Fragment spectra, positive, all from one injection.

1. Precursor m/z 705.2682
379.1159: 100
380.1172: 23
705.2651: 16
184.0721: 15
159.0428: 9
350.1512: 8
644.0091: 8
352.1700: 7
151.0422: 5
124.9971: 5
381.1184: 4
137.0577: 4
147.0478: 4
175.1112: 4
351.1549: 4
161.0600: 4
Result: Level 4: C35H36F3N8O3P | [M+H]+. RT 4.4 min.

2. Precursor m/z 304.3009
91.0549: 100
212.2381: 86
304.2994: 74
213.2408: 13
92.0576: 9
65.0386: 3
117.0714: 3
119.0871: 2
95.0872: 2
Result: Benzododecinium, CCCCCCCCCCCC[N+](C)(C)Cc1ccccc1 or a close isomer (C21H38N, [M]+). Class: Benzene and substituted derivatives. RT 4.9 min.
Fragment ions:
  91.0549 C7H7+
  212.2381 C14H30N+ (C7H8 lost)
  304.2994 precursor
Possible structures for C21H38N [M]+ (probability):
  Benzododecinium, CCCCCCCCCCCC[N+](C)(C)Cc1ccccc1 0.95
  none of these 0.05

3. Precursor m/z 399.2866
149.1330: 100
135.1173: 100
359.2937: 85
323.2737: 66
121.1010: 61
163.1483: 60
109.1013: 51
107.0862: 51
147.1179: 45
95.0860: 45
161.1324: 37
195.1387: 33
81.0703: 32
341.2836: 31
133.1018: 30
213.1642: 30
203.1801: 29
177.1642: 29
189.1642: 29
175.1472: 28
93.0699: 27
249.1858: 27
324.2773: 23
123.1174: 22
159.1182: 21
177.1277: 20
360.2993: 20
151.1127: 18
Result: C24H40O3, seen as [M+Na]+. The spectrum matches Lithocholic acid, CC(CCC(=O)O)C1CCC2C3CCC4CC(O)CCC4(C)C3CCC12C (MSI level 2). RT 5.3 min.
Fragment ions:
  95.0860 C7H11+
  107.0862 C8H11+
  109.1013 C8H13+
  121.1010 C9H13+
  123.1174 C9H15+
  133.1018 C10H13+
  135.1173 C10H15+
  147.1179 C11H15+
  149.1330 C11H17+
  151.1127 C10H15O+
  161.1324 C12H17+
  163.1483 C12H19+
  177.1277 C12H17O+
  177.1642 C13H21+
  189.1642 C14H21+
  195.1387 C12H19O2+
  203.1801 C15H23+
  213.1642 C16H21+
  249.1858 C16H25O2+
  323.2737 C24H35+ (H5NaO3 lost)
  341.2836 C24H37O+ (H3NaO2 lost)

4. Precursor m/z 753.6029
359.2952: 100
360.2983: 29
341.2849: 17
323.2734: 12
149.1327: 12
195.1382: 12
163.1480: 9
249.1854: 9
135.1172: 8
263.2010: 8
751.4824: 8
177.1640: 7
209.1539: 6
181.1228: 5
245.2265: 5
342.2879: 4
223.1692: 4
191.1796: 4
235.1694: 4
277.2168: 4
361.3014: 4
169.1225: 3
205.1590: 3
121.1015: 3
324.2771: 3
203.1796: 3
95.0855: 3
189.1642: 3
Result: Ion formula C48H81O6+; adduct and structure open. Class: Steroids and steroid derivatives. RT 5.3 min.
Fragment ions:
  135.1172 C10H15+
  149.1327 C11H17+
  163.1480 C12H19+
  177.1640 C13H21+
  181.1228 C11H17O2+
  191.1796 C14H23+
  195.1382 C12H19O2+
  209.1539 C13H21O2+
  223.1692 C14H23O2+
  245.2265 C18H29+
  249.1854 C16H25O2+
  263.2010 C17H27O2+
  323.2734 C24H35+
  341.2849 C24H37O+
  359.2952 C24H39O2+

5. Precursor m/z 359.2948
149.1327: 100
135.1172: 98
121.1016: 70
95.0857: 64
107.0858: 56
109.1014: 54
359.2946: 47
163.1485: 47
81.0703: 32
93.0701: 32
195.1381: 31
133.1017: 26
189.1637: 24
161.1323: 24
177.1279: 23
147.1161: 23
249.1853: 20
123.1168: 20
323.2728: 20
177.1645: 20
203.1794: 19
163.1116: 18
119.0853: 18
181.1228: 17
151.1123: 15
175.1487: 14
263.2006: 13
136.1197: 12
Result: Ion formula C24H39O2+; adduct and structure open. Class: Steroids and steroid derivatives. RT 5.3 min.
Fragment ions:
  81.0703 C6H9+
  93.0701 C7H9+
  95.0857 C7H11+
  107.0858 C8H11+
  109.1014 C8H13+
  119.0853 C9H11+
  121.1016 C9H13+
  123.1168 C9H15+
  133.1017 C10H13+
  135.1172 C10H15+
  147.1161 C11H15+
  149.1327 C11H17+
  151.1123 C10H15O+
  161.1323 C12H17+
  163.1116 C11H15O+
  163.1485 C12H19+
  175.1487 C13H19+
  177.1279 C12H17O+
  177.1645 C13H21+
  181.1228 C11H17O2+
  189.1637 C14H21+
  195.1381 C12H19O2+
  203.1794 C15H23+
  249.1853 C16H25O2+
  263.2006 C17H27O2+ (C7H12 lost)
  323.2728 C24H35+ (2 H2O lost)
  359.2946 precursor

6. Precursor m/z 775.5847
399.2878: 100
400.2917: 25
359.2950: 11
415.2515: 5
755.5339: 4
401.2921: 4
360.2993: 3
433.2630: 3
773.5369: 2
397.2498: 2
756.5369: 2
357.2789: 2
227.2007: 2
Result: Ion formula C48H80NaO6+; adduct and structure open. Class: Steroids and steroid derivatives. RT 5.3 min.
Fragment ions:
  359.2950 C24H39O2+
  399.2878 C24H40NaO3+

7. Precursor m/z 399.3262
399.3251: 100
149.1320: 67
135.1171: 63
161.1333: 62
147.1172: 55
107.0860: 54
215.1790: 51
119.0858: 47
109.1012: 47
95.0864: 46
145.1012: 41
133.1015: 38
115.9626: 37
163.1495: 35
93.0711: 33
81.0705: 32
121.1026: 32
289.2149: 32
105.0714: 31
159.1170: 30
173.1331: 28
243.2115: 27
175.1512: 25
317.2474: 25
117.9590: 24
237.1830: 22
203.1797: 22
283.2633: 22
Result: Ion formula C27H43O2+; adduct and structure open. Class: Steroids and steroid derivatives. RT 5.4 min.
Fragment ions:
  81.0705 C6H9+
  95.0864 C7H11+
  107.0860 C8H11+
  109.1012 C8H13+
  119.0858 C9H11+
  133.1015 C10H13+
  135.1171 C10H15+
  145.1012 C11H13+
  147.1172 C11H15+
  149.1320 C11H17+
  159.1170 C12H15+
  161.1333 C12H17+
  173.1331 C13H17+
  203.1797 C15H23+
  215.1790 C16H23+
  243.2115 C18H27+
  283.2633 C18H35O2+
  317.2474 C21H33O2+ (C6H10 lost)
  399.3251 precursor

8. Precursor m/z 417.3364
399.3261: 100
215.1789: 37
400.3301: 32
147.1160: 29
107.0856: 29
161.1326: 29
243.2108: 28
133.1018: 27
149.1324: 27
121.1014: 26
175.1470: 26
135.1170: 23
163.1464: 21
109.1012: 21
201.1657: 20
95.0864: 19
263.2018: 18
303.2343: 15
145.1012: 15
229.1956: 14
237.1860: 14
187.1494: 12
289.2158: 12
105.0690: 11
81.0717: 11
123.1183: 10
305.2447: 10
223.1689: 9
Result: Ion formula C27H45O3+; adduct and structure open. Class: Steroids and steroid derivatives. RT 5.4 min.
Fragment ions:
  95.0864 C7H11+
  105.0690 C8H9+
  107.0856 C8H11+
  109.1012 C8H13+
  121.1014 C9H13+
  133.1018 C10H13+
  135.1170 C10H15+
  145.1012 C11H13+
  149.1324 C11H17+
  161.1326 C12H17+
  187.1494 C14H19+
  215.1789 C16H23+
  223.1689 C14H23O2+
  229.1956 C17H25+
  237.1860 C15H25O2+
  243.2108 C18H27+
  263.2018 C17H27O2+
  289.2158 C19H29O2+
  399.3261 C27H43O2+ (H2O lost)
